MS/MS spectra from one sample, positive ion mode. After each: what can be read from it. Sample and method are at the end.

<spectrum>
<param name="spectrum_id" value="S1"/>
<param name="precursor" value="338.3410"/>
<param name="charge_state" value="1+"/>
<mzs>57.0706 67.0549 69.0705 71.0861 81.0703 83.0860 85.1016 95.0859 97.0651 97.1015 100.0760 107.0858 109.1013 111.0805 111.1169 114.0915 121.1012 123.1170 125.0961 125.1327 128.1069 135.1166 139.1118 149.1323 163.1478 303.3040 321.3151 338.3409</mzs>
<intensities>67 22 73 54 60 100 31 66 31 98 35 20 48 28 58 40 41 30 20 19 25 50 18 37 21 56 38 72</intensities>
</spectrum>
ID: Ion formula C22H44NO+; adduct and structure open. Class: Fatty Acyls. May be an in-source fragment. Confidence 1.00. RT 39.7 min.
Assigned peaks: m/z 57.0706 C4H9+; m/z 67.0549 C5H7+; m/z 69.0705 C5H9+; m/z 71.0861 C5H11+; m/z 81.0703 C6H9+; m/z 83.0860 C6H11+; m/z 85.1016 C6H13+; m/z 95.0859 C7H11+; m/z 97.0651 C6H9O+; m/z 97.1015 C7H13+; m/z 100.0760 C5H10NO+; m/z 107.0858 C8H11+; m/z 109.1013 C8H13+; m/z 111.0805 C7H11O+; m/z 111.1169 C8H15+; m/z 114.0915 C6H12NO+; m/z 121.1012 C9H13+; m/z 123.1170 C9H15+; m/z 125.0961 C8H13O+; m/z 125.1327 C9H17+; m/z 128.1069 C7H14NO+; m/z 135.1166 C10H15+; m/z 139.1118 C9H15O+; m/z 149.1323 C11H17+; m/z 163.1478 C12H19+; m/z 321.3151 C22H41O+ (loss of NH3); m/z 338.3409 C22H44NO+ (precursor)

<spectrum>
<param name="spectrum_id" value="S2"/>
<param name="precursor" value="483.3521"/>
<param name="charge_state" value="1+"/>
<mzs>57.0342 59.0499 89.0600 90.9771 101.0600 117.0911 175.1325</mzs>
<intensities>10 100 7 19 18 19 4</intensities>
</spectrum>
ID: PPG (8), CC(O)COC(C)COC(C)COC(C)COC(C)COC(C)COC(C)COC(C)CO or a close isomer (C24H50O9, [M+H]+). Class: Organooxygen compounds. Confidence 0.93. RT 39.2 min.
Chance of each structure for C24H50O9 [M+H]+: PPG (8), CC(O)COC(C)COC(C)COC(C)COC(C)COC(C)COC(C)COC(C)CO, p=0.43; not listed, p=0.57
Assigned peaks: m/z 57.0342 C3H5O+; m/z 59.0499 C3H7O+; m/z 89.0600 C4H9O2+; m/z 101.0600 C5H9O2+; m/z 117.0911 C6H13O2+; m/z 175.1325 C9H19O3+

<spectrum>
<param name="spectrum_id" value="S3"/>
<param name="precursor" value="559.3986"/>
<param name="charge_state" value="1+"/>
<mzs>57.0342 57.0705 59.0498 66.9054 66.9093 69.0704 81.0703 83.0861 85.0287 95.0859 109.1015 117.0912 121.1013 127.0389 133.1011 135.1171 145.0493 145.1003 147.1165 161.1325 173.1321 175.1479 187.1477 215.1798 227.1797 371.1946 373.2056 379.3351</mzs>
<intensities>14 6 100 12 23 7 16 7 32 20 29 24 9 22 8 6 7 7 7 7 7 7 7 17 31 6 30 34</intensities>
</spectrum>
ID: Ion formula C34H55O6+; adduct and structure open. Class: Steroids and steroid derivatives. Confidence 0.93. RT 39.8 min.
Assigned peaks: m/z 57.0342 C3H5O+; m/z 57.0705 C4H9+; m/z 59.0498 C3H7O+; m/z 69.0704 C5H9+; m/z 81.0703 C6H9+; m/z 83.0861 C6H11+; m/z 85.0287 C4H5O2+; m/z 95.0859 C7H11+; m/z 109.1015 C8H13+; m/z 117.0912 C6H13O2+; m/z 121.1013 C9H13+; m/z 127.0389 C6H7O3+; m/z 133.1011 C10H13+; m/z 135.1171 C10H15+; m/z 145.0493 C6H9O4+; m/z 147.1165 C11H15+; m/z 161.1325 C12H17+; m/z 173.1321 C13H17+; m/z 175.1479 C13H19+; m/z 187.1477 C14H19+; m/z 215.1798 C16H23+; m/z 227.1797 C17H23+

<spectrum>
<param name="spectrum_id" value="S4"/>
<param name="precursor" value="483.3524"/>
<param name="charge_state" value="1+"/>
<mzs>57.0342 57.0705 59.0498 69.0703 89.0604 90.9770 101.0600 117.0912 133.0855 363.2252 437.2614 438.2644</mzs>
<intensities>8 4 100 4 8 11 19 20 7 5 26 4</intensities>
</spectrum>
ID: Level 3: C24H50O9 | [M+H]+ | PPG (8) or isomer | CC(O)COC(C)COC(C)COC(C)COC(C)COC(C)COC(C)COC(C)CO. (Organic oxygen compounds / Organooxygen compounds). RT 39.7 min.
Assigned peaks: m/z 57.0342 C3H5O+; m/z 59.0498 C3H7O+; m/z 117.0912 C6H13O2+

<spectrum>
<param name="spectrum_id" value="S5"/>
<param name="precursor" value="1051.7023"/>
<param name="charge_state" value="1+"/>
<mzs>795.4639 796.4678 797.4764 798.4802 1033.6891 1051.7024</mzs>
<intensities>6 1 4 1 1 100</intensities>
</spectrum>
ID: No annotation. RT 39.5 min.

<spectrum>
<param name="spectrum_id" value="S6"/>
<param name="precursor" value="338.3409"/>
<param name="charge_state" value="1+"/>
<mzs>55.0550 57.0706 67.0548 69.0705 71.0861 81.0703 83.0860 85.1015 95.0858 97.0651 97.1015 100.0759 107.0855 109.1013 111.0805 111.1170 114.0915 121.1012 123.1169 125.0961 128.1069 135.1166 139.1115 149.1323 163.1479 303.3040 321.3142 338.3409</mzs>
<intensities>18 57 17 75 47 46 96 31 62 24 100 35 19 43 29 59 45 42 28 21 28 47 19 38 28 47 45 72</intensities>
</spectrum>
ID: Ion formula C22H44NO+; adduct and structure open. Class: Fatty Acyls. May be an in-source fragment. Confidence 1.00. RT 39.6 min.
Assigned peaks: m/z 55.0550 C4H7+; m/z 57.0706 C4H9+; m/z 67.0548 C5H7+; m/z 69.0705 C5H9+; m/z 71.0861 C5H11+; m/z 81.0703 C6H9+; m/z 83.0860 C6H11+; m/z 85.1015 C6H13+; m/z 95.0858 C7H11+; m/z 97.0651 C6H9O+; m/z 97.1015 C7H13+; m/z 100.0759 C5H10NO+; m/z 107.0855 C8H11+; m/z 109.1013 C8H13+; m/z 111.0805 C7H11O+; m/z 111.1170 C8H15+; m/z 114.0915 C6H12NO+; m/z 121.1012 C9H13+; m/z 123.1169 C9H15+; m/z 125.0961 C8H13O+; m/z 128.1069 C7H14NO+; m/z 135.1166 C10H15+; m/z 139.1115 C9H15O+; m/z 149.1323 C11H17+; m/z 163.1479 C12H19+; m/z 338.3409 C22H44NO+ (precursor)

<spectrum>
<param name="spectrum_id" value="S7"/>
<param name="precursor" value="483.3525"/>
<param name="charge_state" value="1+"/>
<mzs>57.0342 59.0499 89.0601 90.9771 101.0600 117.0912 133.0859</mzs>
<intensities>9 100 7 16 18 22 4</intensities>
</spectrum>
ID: [M+H]+ of C24H50O9. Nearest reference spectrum PPG (8), CC(O)COC(C)COC(C)COC(C)COC(C)COC(C)COC(C)COC(C)CO; the fit is partial, so an isomer is as likely. Belongs to Organic oxygen compounds > Organooxygen compounds. RT 39.5 min.
Assigned peaks: m/z 57.0342 C3H5O+; m/z 59.0499 C3H7O+; m/z 117.0912 C6H13O2+

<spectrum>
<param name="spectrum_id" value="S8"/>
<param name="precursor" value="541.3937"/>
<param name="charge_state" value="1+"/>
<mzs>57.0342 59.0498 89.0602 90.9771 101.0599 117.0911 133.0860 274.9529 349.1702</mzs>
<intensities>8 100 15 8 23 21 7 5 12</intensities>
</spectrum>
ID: [M+H]+ of C27H56O10. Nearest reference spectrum PPG (9), CC(O)COC(C)COC(C)COC(C)COC(C)COC(C)COC(C)COC(C)COC(C)CO; the fit is partial, so an isomer is as likely. (Organooxygen compounds). RT 39.4 min.
Assigned peaks: m/z 57.0342 C3H5O+; m/z 59.0498 C3H7O+; m/z 117.0911 C6H13O2+

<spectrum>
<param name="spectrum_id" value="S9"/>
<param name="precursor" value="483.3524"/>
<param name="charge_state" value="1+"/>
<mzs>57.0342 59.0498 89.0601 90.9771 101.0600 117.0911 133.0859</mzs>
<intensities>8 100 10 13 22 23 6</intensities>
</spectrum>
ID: Tentative: PPG (8) (C24H50O9, [M+H]+), CC(O)COC(C)COC(C)COC(C)COC(C)COC(C)COC(C)COC(C)CO, or a close isomer. Class: Organic oxygen compounds > Organooxygen compounds. RT 39.6 min.
Assigned peaks: m/z 57.0342 C3H5O+; m/z 59.0498 C3H7O+; m/z 117.0911 C6H13O2+

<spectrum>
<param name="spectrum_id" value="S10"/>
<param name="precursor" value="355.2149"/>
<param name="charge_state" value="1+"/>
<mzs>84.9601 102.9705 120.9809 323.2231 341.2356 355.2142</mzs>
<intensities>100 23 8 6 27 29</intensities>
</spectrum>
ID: No annotation. RT 39.3 min.

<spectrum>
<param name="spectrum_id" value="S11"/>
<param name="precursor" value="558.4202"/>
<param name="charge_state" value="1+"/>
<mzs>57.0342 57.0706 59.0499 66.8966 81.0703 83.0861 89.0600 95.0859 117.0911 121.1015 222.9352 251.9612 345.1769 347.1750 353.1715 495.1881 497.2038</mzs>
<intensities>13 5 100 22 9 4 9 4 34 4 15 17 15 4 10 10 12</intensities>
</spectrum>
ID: PPG (9), CC(O)COC(C)COC(C)COC(C)COC(C)COC(C)COC(C)COC(C)COC(C)CO or a close isomer (C27H56O10, [M+NH4]+). Class: Organooxygen compounds. Confidence 0.90. RT 39.2 min.
Chance of each structure for C27H56O10 [M+NH4]+: PPG (9), CC(O)COC(C)COC(C)COC(C)COC(C)COC(C)COC(C)COC(C)COC(C)CO, p=0.46; not listed, p=0.54
Assigned peaks: m/z 57.0342 C3H5O+; m/z 57.0706 C4H9+; m/z 59.0499 C3H7O+; m/z 81.0703 C6H9+; m/z 83.0861 C6H11+; m/z 89.0600 C4H9O2+; m/z 95.0859 C7H11+; m/z 117.0911 C6H13O2+; m/z 121.1015 C9H13+; m/z 345.1769 C13H29O10+

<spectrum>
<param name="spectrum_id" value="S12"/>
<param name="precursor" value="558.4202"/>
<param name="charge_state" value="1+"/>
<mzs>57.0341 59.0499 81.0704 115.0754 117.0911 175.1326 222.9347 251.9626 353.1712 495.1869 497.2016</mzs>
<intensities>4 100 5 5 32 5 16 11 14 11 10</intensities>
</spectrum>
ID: PPG (9), CC(O)COC(C)COC(C)COC(C)COC(C)COC(C)COC(C)COC(C)COC(C)CO or a close isomer (C27H56O10, [M+NH4]+). Class: Organooxygen compounds. Confidence 0.92. RT 39.5 min.
Chance of each structure for C27H56O10 [M+NH4]+: PPG (9), CC(O)COC(C)COC(C)COC(C)COC(C)COC(C)COC(C)COC(C)COC(C)CO, p=0.46; not listed, p=0.54
Assigned peaks: m/z 57.0341 C3H5O+; m/z 59.0499 C3H7O+; m/z 81.0704 C6H9+; m/z 115.0754 C6H11O2+; m/z 117.0911 C6H13O2+; m/z 175.1326 C9H19O3+

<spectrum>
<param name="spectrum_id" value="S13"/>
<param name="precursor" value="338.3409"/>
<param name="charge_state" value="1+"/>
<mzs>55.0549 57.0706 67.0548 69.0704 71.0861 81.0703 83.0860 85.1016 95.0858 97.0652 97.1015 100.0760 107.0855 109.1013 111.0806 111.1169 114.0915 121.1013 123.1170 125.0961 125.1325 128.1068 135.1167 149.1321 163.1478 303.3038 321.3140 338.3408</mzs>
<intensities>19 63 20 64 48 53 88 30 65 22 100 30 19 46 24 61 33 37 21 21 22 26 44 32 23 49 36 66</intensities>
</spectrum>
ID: Ion formula C22H44NO+; adduct and structure open. Class: Fatty Acyls. May be an in-source fragment. Confidence 1.00. RT 39.8 min.
Assigned peaks: m/z 55.0549 C4H7+; m/z 57.0706 C4H9+; m/z 67.0548 C5H7+; m/z 69.0704 C5H9+; m/z 71.0861 C5H11+; m/z 81.0703 C6H9+; m/z 83.0860 C6H11+; m/z 85.1016 C6H13+; m/z 95.0858 C7H11+; m/z 97.0652 C6H9O+; m/z 97.1015 C7H13+; m/z 100.0760 C5H10NO+; m/z 107.0855 C8H11+; m/z 109.1013 C8H13+; m/z 111.0806 C7H11O+; m/z 111.1169 C8H15+; m/z 114.0915 C6H12NO+; m/z 121.1013 C9H13+; m/z 123.1170 C9H15+; m/z 125.0961 C8H13O+; m/z 125.1325 C9H17+; m/z 128.1068 C7H14NO+; m/z 135.1167 C10H15+; m/z 149.1321 C11H17+; m/z 163.1478 C12H19+; m/z 338.3408 C22H44NO+ (precursor)

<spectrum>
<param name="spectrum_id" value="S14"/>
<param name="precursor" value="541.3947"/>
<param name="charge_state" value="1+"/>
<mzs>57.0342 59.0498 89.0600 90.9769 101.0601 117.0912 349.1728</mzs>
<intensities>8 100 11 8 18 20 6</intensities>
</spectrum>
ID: Tentative: PPG (9) (C27H56O10, [M+H]+), CC(O)COC(C)COC(C)COC(C)COC(C)COC(C)COC(C)COC(C)COC(C)CO, or a close isomer. Belongs to Organic oxygen compounds > Organooxygen compounds. RT 39.7 min.
Assigned peaks: m/z 57.0342 C3H5O+; m/z 59.0498 C3H7O+; m/z 117.0912 C6H13O2+

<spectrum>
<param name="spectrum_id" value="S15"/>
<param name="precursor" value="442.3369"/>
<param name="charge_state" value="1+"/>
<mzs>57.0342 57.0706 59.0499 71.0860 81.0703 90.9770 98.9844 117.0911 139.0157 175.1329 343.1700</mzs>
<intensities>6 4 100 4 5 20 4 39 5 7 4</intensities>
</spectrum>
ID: PPG (7), CC(O)COC(C)COC(C)COC(C)COC(C)COC(C)COC(C)CO or a close isomer (C21H44O8, [M+NH4]+). Class: Organooxygen compounds. Confidence 0.93. RT 39.2 min.
Chance of each structure for C21H44O8 [M+NH4]+: PPG (7), CC(O)COC(C)COC(C)COC(C)COC(C)COC(C)COC(C)CO, p=0.34; CC(O)COCC(C)OCC(C)OCC(C)OCC(C)OCC(C)OCC(C)O, p=0.06; not listed, p=0.60
Assigned peaks: m/z 57.0342 C3H5O+; m/z 57.0706 C4H9+; m/z 59.0499 C3H7O+; m/z 71.0860 C5H11+; m/z 81.0703 C6H9+; m/z 117.0911 C6H13O2+; m/z 175.1329 C9H19O3+

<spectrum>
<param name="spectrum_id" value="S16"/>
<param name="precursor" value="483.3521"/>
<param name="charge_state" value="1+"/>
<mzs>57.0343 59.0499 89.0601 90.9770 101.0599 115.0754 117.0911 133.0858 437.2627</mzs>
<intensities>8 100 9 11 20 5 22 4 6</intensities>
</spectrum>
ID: PPG (8), CC(O)COC(C)COC(C)COC(C)COC(C)COC(C)COC(C)COC(C)CO or a close isomer (C24H50O9, [M+H]+). Class: Organooxygen compounds. Confidence 0.93. RT 39.8 min.
Chance of each structure for C24H50O9 [M+H]+: PPG (8), CC(O)COC(C)COC(C)COC(C)COC(C)COC(C)COC(C)COC(C)CO, p=0.43; not listed, p=0.57
Assigned peaks: m/z 57.0343 C3H5O+; m/z 59.0499 C3H7O+; m/z 89.0601 C4H9O2+; m/z 101.0599 C5H9O2+; m/z 115.0754 C6H11O2+; m/z 117.0911 C6H13O2+; m/z 133.0858 C6H13O3+

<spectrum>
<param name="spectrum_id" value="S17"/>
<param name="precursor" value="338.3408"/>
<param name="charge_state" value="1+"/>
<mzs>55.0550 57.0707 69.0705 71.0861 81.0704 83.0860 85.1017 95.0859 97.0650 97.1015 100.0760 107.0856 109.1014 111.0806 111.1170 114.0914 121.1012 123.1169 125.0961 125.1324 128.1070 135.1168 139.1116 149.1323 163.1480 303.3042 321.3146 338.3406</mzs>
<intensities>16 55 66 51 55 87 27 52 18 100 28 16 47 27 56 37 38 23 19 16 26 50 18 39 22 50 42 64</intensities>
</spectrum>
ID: [M+H]+ of FA 22:1 amide, C22H43NO; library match, given at the level the spectrum supports. (fatty acid amide). RT 39.7 min.
Assigned peaks: m/z 57.0707 C4H9+; m/z 69.0705 C5H9+; m/z 71.0861 C5H11+; m/z 81.0704 C6H9+; m/z 83.0860 C6H11+; m/z 85.1017 C6H13+; m/z 95.0859 C7H11+; m/z 97.0650 C6H9O+; m/z 97.1015 C7H13+; m/z 100.0760 C5H10NO+; m/z 107.0856 C8H11+; m/z 109.1014 C8H13+; m/z 111.0806 C7H11O+; m/z 111.1170 C8H15+; m/z 114.0914 C6H12NO+; m/z 121.1012 C9H13+; m/z 123.1169 C9H15+; m/z 125.0961 C8H13O+; m/z 125.1324 C9H17+; m/z 128.1070 C7H14NO+; m/z 135.1168 C10H15+; m/z 139.1116 C9H15O+; m/z 149.1323 C11H17+; m/z 163.1480 C12H19+; m/z 338.3406 C22H44NO+ (precursor)

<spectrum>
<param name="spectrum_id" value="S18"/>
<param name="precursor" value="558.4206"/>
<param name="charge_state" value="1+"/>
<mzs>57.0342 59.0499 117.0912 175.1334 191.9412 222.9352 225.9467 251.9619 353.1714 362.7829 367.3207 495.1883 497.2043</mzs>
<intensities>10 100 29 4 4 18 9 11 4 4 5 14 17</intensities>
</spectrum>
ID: PPG (9), CC(O)COC(C)COC(C)COC(C)COC(C)COC(C)COC(C)COC(C)COC(C)CO or a close isomer (C27H56O10, [M+NH4]+). Class: Organooxygen compounds. Confidence 0.93. RT 39.4 min.
Chance of each structure for C27H56O10 [M+NH4]+: PPG (9), CC(O)COC(C)COC(C)COC(C)COC(C)COC(C)COC(C)COC(C)COC(C)CO, p=0.47; not listed, p=0.53
Assigned peaks: m/z 57.0342 C3H5O+; m/z 59.0499 C3H7O+; m/z 117.0912 C6H13O2+; m/z 175.1334 C9H19O3+

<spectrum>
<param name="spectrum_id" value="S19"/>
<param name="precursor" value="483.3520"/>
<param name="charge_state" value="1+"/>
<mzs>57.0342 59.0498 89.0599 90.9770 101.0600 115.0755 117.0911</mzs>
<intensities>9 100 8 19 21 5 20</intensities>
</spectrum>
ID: Level 3: C24H50O9 | [M+H]+ | PPG (8) or isomer | CC(O)COC(C)COC(C)COC(C)COC(C)COC(C)COC(C)COC(C)CO. Belongs to Organic oxygen compounds > Organooxygen compounds. RT 39.3 min.
Assigned peaks: m/z 57.0342 C3H5O+; m/z 59.0498 C3H7O+; m/z 115.0755 C6H11O2+; m/z 117.0911 C6H13O2+

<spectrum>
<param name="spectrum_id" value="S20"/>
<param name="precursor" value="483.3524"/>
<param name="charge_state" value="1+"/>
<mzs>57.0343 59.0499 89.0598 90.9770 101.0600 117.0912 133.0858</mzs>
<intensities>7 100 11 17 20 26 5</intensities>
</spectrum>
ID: PPG (8), CC(O)COC(C)COC(C)COC(C)COC(C)COC(C)COC(C)COC(C)CO or a close isomer (C24H50O9, [M+H]+). Class: Organooxygen compounds. Confidence 0.93. RT 39.4 min.
Chance of each structure for C24H50O9 [M+H]+: PPG (8), CC(O)COC(C)COC(C)COC(C)COC(C)COC(C)COC(C)COC(C)CO, p=0.43; not listed, p=0.57
Assigned peaks: m/z 57.0343 C3H5O+; m/z 59.0499 C3H7O+; m/z 89.0598 C4H9O2+; m/z 101.0600 C5H9O2+; m/z 117.0912 C6H13O2+; m/z 133.0858 C6H13O3+

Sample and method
Sample origin: Bathymodiolus brooksi
Acquired on: Q Exactive
Preparation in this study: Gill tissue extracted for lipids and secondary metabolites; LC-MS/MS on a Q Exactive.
Material: gill tissue
Title: Bathymodiolus comp
